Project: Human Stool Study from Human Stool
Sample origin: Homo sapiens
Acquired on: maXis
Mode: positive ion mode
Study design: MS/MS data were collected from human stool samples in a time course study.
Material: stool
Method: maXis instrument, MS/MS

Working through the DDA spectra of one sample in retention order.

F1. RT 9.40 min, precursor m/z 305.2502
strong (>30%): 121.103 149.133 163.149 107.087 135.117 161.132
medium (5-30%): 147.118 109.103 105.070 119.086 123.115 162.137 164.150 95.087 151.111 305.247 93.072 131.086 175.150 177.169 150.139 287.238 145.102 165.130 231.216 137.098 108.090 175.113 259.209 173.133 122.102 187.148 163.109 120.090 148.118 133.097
The ion is C20H33O2+.
Fragment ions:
- 95.087 C7H11+
- 105.070 C8H9+
- 107.087 C8H11+
- 109.103 C8H13+
- 119.086 C9H11+
- 121.103 C9H13+
- 131.086 C10H11+
- 135.117 C10H15+
- 137.098 C9H13O+
- 145.102 C11H13+
- 147.118 C11H15+
- 149.133 C11H17+
- 161.132 C12H17+
- 163.149 C12H19+
- 173.133 C13H17+
- 175.113 C12H15O+
- 175.150 C13H19+
- 187.148 C14H19+
- 287.238 C20H31O+ loss of H2O
- 305.247 C20H33O2+ (precursor)

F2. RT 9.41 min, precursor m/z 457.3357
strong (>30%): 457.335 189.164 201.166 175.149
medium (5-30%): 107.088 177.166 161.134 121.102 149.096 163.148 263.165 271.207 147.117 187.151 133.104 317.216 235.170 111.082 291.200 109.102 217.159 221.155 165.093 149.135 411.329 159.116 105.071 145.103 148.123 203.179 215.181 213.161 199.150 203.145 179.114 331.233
The ion is C29H45O4+.
Fragment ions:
- 105.071 C8H9+
- 109.102 C8H13+
- 111.082 C7H11O+
- 121.102 C9H13+
- 145.103 C11H13+
- 147.117 C11H15+
- 149.096 C10H13O+
- 161.134 C12H17+
- 163.148 C12H19+
- 165.093 C10H13O2+
- 175.149 C13H19+
- 177.166 C13H21+
- 189.164 C14H21+
- 199.150 C15H19+
- 203.145 C14H19O+
- 215.181 C16H23+
- 217.159 C15H21O+
- 221.155 C14H21O2+
- 235.170 C15H23O2+
- 263.165 C16H23O3+
- 271.207 C19H27O+
- 411.329 C28H43O2+ loss of CH2O2
- 457.335 C29H45O4+ (precursor)
Chance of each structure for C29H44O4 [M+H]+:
- 13% 30-Norhederagenin, C=C1CCC2(C(=O)O)CCC3(C)C(=CCC4C5(C)CCC(O)C(C)(CO)C5CCC43C)C2C1
- 87% not listed

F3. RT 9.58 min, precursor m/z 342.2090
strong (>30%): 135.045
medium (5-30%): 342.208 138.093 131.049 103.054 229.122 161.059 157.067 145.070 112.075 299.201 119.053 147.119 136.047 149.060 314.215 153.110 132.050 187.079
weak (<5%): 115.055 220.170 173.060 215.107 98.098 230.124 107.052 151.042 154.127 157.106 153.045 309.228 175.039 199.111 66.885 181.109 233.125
Tentative: Pipernonaline (C21H27NO3, [M+H]+), O=C(C=CCCCCC=Cc1ccc2c(c1)OCO2)N1CCCCC1, or a close isomer. Class: Organoheterocyclic compounds / Benzodioxoles.
Fragment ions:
- 98.098 C6H12N+
- 103.054 C8H7+
- 112.075 C6H10NO+
- 115.055 C9H7+
- 131.049 C9H7O+
- 135.045 C8H7O2+
- 138.093 C8H12NO+
- 149.060 C9H9O2+
- 161.059 C10H9O2+
- 173.060 C11H9O2+
- 199.111 C14H15O+
- 215.107 C14H15O2+
- 220.170 C14H22NO+
- 229.122 C15H17O2+
- 314.215 C20H28NO2+ loss of CO
- 342.208 C21H28NO3+ (precursor)

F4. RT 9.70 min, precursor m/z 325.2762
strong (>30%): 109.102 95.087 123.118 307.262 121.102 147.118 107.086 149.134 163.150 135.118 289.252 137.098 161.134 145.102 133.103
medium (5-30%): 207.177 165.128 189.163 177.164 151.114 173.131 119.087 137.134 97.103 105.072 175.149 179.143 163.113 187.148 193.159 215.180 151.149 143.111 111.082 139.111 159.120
The ion is C20H37O3+.
Fragment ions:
- 95.087 C7H11+
- 107.086 C8H11+
- 109.102 C8H13+
- 111.082 C7H11O+
- 119.087 C9H11+
- 121.102 C9H13+
- 123.118 C9H15+
- 133.103 C10H13+
- 135.118 C10H15+
- 137.134 C10H17+
- 139.111 C9H15O+
- 145.102 C11H13+
- 147.118 C11H15+
- 149.134 C11H17+
- 151.149 C11H19+
- 161.134 C12H17+
- 163.113 C11H15O+
- 163.150 C12H19+
- 165.128 C11H17O+
- 175.149 C13H19+
- 177.164 C13H21+
- 193.159 C13H21O+
- 207.177 C14H23O+

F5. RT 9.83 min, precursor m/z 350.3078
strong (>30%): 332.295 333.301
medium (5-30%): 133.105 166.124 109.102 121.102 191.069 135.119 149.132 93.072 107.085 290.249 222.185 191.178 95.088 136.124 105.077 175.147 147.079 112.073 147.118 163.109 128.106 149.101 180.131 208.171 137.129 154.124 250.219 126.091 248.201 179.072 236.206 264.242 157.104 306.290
The ion is C22H40NO2+.
Fragment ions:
- 109.102 C8H13+
- 121.102 C9H13+
- 147.118 C11H15+
- 149.132 C11H17+
- 154.124 C9H16NO+
- 166.124 C10H16NO+
- 208.171 C13H22NO+
- 222.185 C14H24NO+
- 248.201 C16H26NO+
- 250.219 C16H28NO+
- 290.249 C19H32NO+ loss of C3H8O
- 332.295 C22H38NO+ loss of H2O
